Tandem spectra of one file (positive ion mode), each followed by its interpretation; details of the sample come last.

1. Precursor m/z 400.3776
m/z 95.0854/2.8 | 109.1010/2.9 | 121.0647/47.3 C8H9O+ | 138.0914/11.1 C8H12NO+ | 163.9083/2.7 | 306.9886/2.8 | 311.2942/100.0 C20H39O2+ (loss of C4H11NO) | 312.2972/5.9 | 400.3792/20.7 C24H50NO3+ precursor.
ID: Ion formula probably C24H50NO3+. (p = 0.88). Eluted at 7.6 min.

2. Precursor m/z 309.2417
m/z 67.0546/28.7 C5H7+ | 69.0701/8.7 C5H9+ | 71.0858/49.7 C5H11+ | 79.0545/9.1 C6H7+ | 81.0699/38.1 C6H9+ | 93.0699/43.7 C7H9+ | 95.0854/21.9 C7H11+ | 99.0805/30.7 C6H11O+ | 107.0854/32.2 C8H11+ | 109.1014/8.7 C8H13+ | 119.0857/10.6 C9H11+ (loss of C10H22O3) | 121.1011/27.5 C9H13+ (loss of C10H20O3) | 133.1010/10.4 C10H13+ (loss of C9H20O3) | 135.1169/37.3 C10H15+ (loss of C9H18O3) | 149.1326/11.3 C11H17+ (loss of C8H16O3) | 151.1120/25.2 C10H15O+ (loss of C9H18O2) | 179.1434/100.0 C12H19O+ (loss of C7H14O2) | 277.2160/63.8 C18H29O2+ (loss of CH4O).
ID: Composition C19H33O3+; not identified further. Class: Fatty Acyls. (p = 1.00). Eluted at 7.5 min.

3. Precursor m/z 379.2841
m/z 52.0467/3.4 | 53.0064/2.9 | 115.0867/20.1 | 123.0440/100.0 C7H7O2+ | 180.1382/3.7 | 347.2579/44.9 C22H35O3+ (loss of CH4O) | 361.3135/4.4 | 370.2531/4.1.
ID: C23H39O4+; most likely C23H38O4 as [M+H]+. No structure assigned. (p = 0.95). Eluted at 7.5 min.

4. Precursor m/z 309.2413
m/z 67.0547/29.3 C5H7+ | 79.0545/26.1 C6H7+ | 81.0699/52.5 C6H9+ | 83.0857/23.1 C6H11+ | 93.0700/34.7 C7H9+ | 95.0856/33.6 C7H11+ | 119.0856/23.5 C9H11+ (loss of C10H22O3) | 121.1013/67.0 C9H13+ (loss of C10H20O3) | 133.1013/26.1 C10H13+ (loss of C9H20O3) | 135.1172/44.4 C10H15+ (loss of C9H18O3) | 147.1166/27.4 C11H15+ (loss of C8H18O3) | 149.1324/30.0 C11H17+ (loss of C8H16O3) | 151.1115/27.7 C10H15O+ (loss of C9H18O2) | 165.1277/25.7 C11H17O+ (loss of C8H16O2) | 241.1958/22.4 | 259.2064/13.0 C18H27O+ (loss of CH6O2) | 277.2162/100.0 C18H29O2+ (loss of CH4O) | 309.2419/50.6 C19H33O3+ precursor.
ID: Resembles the [M+H-H2O]+ spectrum of FA 18:1;O methyl ester (m/z 295.2632); the precursor differs by +O -H2. Ion formula C19H33O3+. Treat the relationship as a lead only. Eluted at 8.1 min.

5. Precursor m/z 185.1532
m/z 55.0547/22.9 C4H7+ (loss of C7H14O2) | 57.0704/9.4 C4H9+ (loss of C7H12O2) | 67.0545/9.1 C5H7+ (loss of C6H14O2) | 69.0701/100.0 C5H9+ (loss of C6H12O2) | 81.0699/22.6 C6H9+ (loss of C5H12O2) | 83.0855/13.3 C6H11+ (loss of C5H10O2) | 86.0286/5.3 | 93.0700/28.4 C7H9+ (loss of C4H12O2) | 94.8979/5.0 | 95.0855/28.9 C7H11+ (loss of C4H10O2) | 97.0649/26.2 C6H9O+ (loss of C5H12O) | 107.0857/37.9 C8H11+ (loss of C3H10O2) | 109.1011/11.0 C8H13+ (loss of C3H8O2) | 111.0802/8.3 C7H11O+ (loss of C4H10O) | 111.1169/10.9 C8H15+ (loss of C3H6O2) | 120.9652/7.6 | 135.1166/76.3 C10H15+ (loss of CH6O2) | 153.1274/65.2 C10H17O+ (loss of CH4O).
ID: Composition C11H21O2+; not identified further. (p = 1.00). Eluted at 7.6 min.

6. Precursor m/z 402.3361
m/z 81.0697/5.0 C6H9+ | 121.0649/100.0 C8H9O+ | 138.0911/25.2 C8H12NO+ | 146.1294/4.4 | 316.6595/5.4 | 328.1696/5.2 | 349.6801/5.0 | 402.3364/26.6 C26H44NO2+ precursor.
ID: C26H44NO2+; most likely C26H43NO2 as [M+H]+. No structure assigned. Class: Phenols. (p = 0.93). Eluted at 8.1 min.

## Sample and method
Species: Mus musculus
Instrument: Q Exactive
Time: day 62
Latitude and longitude as deposited: 40.10 N, 107.25 W
Treatment: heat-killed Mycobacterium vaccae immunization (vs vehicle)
Material: feces
Strain: C57BL/6N
Setting: chronic disruption of rhythms
Social defeat: SD
Method: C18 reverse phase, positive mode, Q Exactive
Data set: ONR Primary - Stool
